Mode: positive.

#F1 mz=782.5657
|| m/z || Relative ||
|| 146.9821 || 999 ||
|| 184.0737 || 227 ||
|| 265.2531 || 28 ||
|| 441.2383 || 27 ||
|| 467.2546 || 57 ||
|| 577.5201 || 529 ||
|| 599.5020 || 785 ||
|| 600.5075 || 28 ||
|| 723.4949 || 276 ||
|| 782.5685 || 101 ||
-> [M+Na]+ of PC 34:1, C42H82NO8P. Eluted at 20.3 min.
Annotated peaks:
  146.9821 C2H5NaO4P+
  467.2546 C23H41NaO6P+
  577.5201 C37H69O4+
  723.4949 C39H73NaO8P+
  782.5685 C42H82NNaO8P+ (precursor)

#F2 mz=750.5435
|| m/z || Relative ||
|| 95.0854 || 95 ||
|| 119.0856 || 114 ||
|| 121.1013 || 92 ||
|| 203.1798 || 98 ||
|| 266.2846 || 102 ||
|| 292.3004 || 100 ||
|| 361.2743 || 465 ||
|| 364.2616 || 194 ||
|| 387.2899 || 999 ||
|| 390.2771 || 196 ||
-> The ion is C43H77NO7P+. Eluted at 20.3 min.
Annotated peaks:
  95.0854 C7H11+
  119.0856 C9H11+
  121.1013 C9H13+
  203.1798 C15H23+
  266.2846 C18H36N+
  292.3004 C20H38N+
  361.2743 C23H37O3+
  364.2616 C18H39NO4P+
  387.2899 C25H39O3+
  390.2771 C20H41NO4P+

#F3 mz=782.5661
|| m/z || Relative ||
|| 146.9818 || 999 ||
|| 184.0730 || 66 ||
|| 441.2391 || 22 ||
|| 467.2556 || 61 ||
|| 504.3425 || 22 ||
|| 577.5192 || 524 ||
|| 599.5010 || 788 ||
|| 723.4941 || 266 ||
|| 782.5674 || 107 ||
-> [M+Na]+ of PC 34:1, C42H82NO8P. Eluted at 20.4 min.
Annotated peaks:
  146.9818 C2H5NaO4P+
  467.2556 C23H41NaO6P+
  599.5010 C37H68NaO4+
  723.4941 C39H73NaO8P+
  782.5674 C42H82NNaO8P+ (precursor)

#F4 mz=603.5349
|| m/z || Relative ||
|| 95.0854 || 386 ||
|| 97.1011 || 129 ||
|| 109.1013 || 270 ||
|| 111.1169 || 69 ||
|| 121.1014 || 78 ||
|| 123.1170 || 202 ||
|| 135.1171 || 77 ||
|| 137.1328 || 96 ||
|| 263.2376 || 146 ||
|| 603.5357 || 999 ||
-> Likely formula C39H72O5 ([M+H-H2O]+, ion C39H71O4+). Class: Glycerolipids. Eluted at 21.2 min.
Annotated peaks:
  95.0854 C7H11+
  97.1011 C7H13+
  109.1013 C8H13+
  111.1169 C8H15+
  121.1014 C9H13+
  123.1170 C9H15+
  135.1171 C10H15+
  137.1328 C10H17+
  263.2376 C18H31O+
  603.5357 C39H71O4+ (precursor)

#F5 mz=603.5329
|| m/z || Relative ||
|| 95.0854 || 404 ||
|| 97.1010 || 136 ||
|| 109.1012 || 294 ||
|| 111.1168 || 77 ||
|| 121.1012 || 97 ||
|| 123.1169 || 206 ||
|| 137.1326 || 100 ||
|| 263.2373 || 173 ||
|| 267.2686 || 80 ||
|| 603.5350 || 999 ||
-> Likely formula C39H72O5 ([M+H-H2O]+, ion C39H71O4+). Class: Glycerolipids. Eluted at 21.4 min.
Annotated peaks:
  95.0854 C7H11+
  97.1010 C7H13+
  109.1012 C8H13+
  111.1168 C8H15+
  121.1012 C9H13+
  123.1169 C9H15+
  137.1326 C10H17+
  263.2373 C18H31O+
  267.2686 C18H35O+
  603.5350 C39H71O4+ (precursor)

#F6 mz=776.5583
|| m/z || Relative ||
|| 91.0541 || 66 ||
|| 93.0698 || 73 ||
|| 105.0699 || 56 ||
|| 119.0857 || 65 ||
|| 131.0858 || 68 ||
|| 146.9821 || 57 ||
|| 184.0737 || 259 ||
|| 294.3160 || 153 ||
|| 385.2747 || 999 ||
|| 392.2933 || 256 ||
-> The ion is C45H79NO7P+. Eluted at 21.5 min.
Annotated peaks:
  91.0541 C7H7+
  93.0698 C7H9+
  105.0699 C8H9+
  119.0857 C9H11+
  131.0858 C10H11+
  184.0737 C5H15NO4P+
  294.3160 C20H40N+
  385.2747 C25H37O3+
  392.2933 C20H43NO4P+

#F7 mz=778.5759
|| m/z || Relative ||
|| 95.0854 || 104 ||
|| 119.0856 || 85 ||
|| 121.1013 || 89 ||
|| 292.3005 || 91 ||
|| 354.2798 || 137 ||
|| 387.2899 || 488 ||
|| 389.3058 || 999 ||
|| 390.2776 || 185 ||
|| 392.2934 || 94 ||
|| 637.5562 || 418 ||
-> The ion is C45H81NO7P+. Eluted at 21.7 min.
Annotated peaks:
  95.0854 C7H11+
  119.0856 C9H11+
  121.1013 C9H13+
  292.3005 C20H38N+
  354.2798 C24H36NO+
  387.2899 C25H39O3+
  389.3058 C25H41O3+
  390.2776 C20H41NO4P+
  637.5562 C43H73O3+

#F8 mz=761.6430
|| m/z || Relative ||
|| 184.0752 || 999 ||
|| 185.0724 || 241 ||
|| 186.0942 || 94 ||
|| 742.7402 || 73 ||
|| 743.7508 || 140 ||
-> Unknown. Eluted at 22.0 min.

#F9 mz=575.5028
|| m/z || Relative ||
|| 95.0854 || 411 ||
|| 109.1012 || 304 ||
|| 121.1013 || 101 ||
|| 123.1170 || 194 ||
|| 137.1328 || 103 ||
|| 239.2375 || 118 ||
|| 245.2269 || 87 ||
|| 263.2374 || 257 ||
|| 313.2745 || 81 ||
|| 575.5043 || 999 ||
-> The ion is C37H67O4+. Class: Glycerolipids. Eluted at 22.4 min.
Annotated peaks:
  95.0854 C7H11+
  109.1012 C8H13+
  121.1013 C9H13+
  123.1170 C9H15+
  137.1328 C10H17+
  239.2375 C16H31O+
  245.2269 C18H29+
  263.2374 C18H31O+
  313.2745 C19H37O3+
  575.5043 C37H67O4+ (precursor)

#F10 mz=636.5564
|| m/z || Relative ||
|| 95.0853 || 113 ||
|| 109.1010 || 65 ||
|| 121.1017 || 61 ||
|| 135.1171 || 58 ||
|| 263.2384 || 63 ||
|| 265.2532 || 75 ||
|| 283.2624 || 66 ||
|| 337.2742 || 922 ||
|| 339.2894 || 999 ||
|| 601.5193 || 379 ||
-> Level 3: DG 18:1_18:2 | C39H70O5 | [M+NH4]+. Eluted at 22.5 min.
Annotated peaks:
  95.0853 C7H11+
  109.1010 C8H13+
  121.1017 C9H13+
  135.1171 C10H15+
  265.2532 C18H33O+
  283.2624 C18H35O2+
  337.2742 C21H37O3+
  339.2894 C21H39O3+
  601.5193 C39H69O4+

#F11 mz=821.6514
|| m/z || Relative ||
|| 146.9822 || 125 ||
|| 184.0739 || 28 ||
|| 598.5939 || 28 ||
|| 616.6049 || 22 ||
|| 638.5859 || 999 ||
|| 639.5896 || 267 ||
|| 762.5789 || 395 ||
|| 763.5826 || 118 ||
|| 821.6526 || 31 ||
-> Likely formula C46H91N2O6P ([M+Na]+, ion C46H91N2NaO6P+). Eluted at 22.6 min.
Annotated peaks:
  146.9822 C2H5NaO4P+
  762.5789 C43H82NNaO6P+
  821.6526 C46H91N2NaO6P+ (precursor)

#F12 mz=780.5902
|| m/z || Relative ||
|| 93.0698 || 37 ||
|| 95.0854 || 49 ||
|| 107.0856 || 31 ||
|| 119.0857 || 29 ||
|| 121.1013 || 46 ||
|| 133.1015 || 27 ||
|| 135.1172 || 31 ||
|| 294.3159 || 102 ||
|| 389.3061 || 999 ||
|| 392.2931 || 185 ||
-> The ion is C45H83NO7P+. Class: Glycerophospholipids. Eluted at 22.7 min.
Annotated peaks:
  95.0854 C7H11+
  121.1013 C9H13+
  294.3159 C20H40N+
  389.3061 C25H41O3+
  392.2931 C20H43NO4P+

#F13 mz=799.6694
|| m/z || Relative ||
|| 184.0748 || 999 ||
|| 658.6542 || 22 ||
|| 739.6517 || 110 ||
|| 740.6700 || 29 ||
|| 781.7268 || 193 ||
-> Fragments are those of a sphingomyelin. Mass fits SM 41:2;O2, C46H91N2O6P, as [M+H]+. Eluted at 23.0 min.
Annotated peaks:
  739.6517 C44H88N2O4P+

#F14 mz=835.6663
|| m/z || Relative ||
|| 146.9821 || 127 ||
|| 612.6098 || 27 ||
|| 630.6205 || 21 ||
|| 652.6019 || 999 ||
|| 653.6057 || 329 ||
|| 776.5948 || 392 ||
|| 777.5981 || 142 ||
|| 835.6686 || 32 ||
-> Likely formula C47H93N2O6P ([M+Na]+, ion C47H93N2NaO6P+). Class: Sphingolipids. Eluted at 23.1 min.
Annotated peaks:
  146.9821 C2H5NaO4P+
  776.5948 C44H84NNaO6P+
  835.6686 C47H93N2NaO6P+ (precursor)

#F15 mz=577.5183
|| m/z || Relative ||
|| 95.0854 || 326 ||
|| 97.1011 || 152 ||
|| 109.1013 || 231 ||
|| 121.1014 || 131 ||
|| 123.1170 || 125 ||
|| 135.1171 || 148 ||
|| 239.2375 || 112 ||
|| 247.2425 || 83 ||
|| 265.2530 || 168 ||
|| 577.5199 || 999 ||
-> The ion is C37H69O4+. Eluted at 23.3 min.
Annotated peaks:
  95.0854 C7H11+
  97.1011 C7H13+
  109.1013 C8H13+
  121.1014 C9H13+
  123.1170 C9H15+
  135.1171 C10H15+
  239.2375 C16H31O+
  247.2425 C18H31+
  265.2530 C18H33O+
  577.5199 C37H69O4+ (precursor)

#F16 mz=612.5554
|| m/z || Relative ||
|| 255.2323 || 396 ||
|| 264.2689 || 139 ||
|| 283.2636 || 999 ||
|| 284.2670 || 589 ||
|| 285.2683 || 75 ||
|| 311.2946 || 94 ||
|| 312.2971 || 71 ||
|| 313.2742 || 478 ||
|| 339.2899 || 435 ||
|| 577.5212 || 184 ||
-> Fragments are those of a diacylglycerol. Mass fits DG 16:0_18:1, C37H70O5, as [M+NH4]+. Chain lengths come from the fragments; sn-positions and double-bond positions are open. Eluted at 23.3 min.
Annotated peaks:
  255.2323 C16H31O2+
  264.2689 C18H34N+
  283.2636 C18H35O2+
  311.2946 C20H39O2+
  313.2742 C19H37O3+
  339.2899 C21H39O3+
  577.5212 C37H69O4+

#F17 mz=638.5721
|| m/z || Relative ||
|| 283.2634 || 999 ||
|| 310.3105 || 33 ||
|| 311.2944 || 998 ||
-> Likely formula C39H72O5 ([M+NH4]+, ion C39H76NO5+). Class: Glycerolipids. Eluted at 23.5 min.
Annotated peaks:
  283.2634 C18H35O2+
  311.2944 C20H39O2+

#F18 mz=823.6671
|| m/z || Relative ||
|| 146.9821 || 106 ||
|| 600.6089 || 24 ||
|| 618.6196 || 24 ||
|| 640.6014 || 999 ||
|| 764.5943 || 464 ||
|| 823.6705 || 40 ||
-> Likely formula C46H93N2O6P ([M+Na]+, ion C46H93N2NaO6P+). Class: Sphingolipids. Eluted at 23.6 min.
Annotated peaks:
  146.9821 C2H5NaO4P+
  764.5943 C43H84NNaO6P+
  823.6705 C46H93N2NaO6P+ (precursor)

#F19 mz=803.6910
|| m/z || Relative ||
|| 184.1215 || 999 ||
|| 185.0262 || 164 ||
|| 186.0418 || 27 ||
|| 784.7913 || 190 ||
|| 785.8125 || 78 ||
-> Not annotated. Eluted at 23.7 min.

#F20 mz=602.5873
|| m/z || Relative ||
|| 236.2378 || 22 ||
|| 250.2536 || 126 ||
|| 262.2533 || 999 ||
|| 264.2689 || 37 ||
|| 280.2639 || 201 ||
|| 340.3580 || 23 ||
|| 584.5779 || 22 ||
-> The ion is C40H76NO2+. Eluted at 23.7 min.
Annotated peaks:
  250.2536 C17H32N+
  262.2533 C18H32N+
  280.2639 C18H34NO+

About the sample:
Organism: Homo sapiens
Instrument: LTQ Velos ETD
Study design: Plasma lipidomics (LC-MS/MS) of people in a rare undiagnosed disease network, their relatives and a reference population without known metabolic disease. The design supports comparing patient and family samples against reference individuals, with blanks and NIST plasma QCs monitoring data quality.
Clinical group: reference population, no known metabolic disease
Material: blood plasma
Method: LC-MS/MS lipidomics positive mode
Data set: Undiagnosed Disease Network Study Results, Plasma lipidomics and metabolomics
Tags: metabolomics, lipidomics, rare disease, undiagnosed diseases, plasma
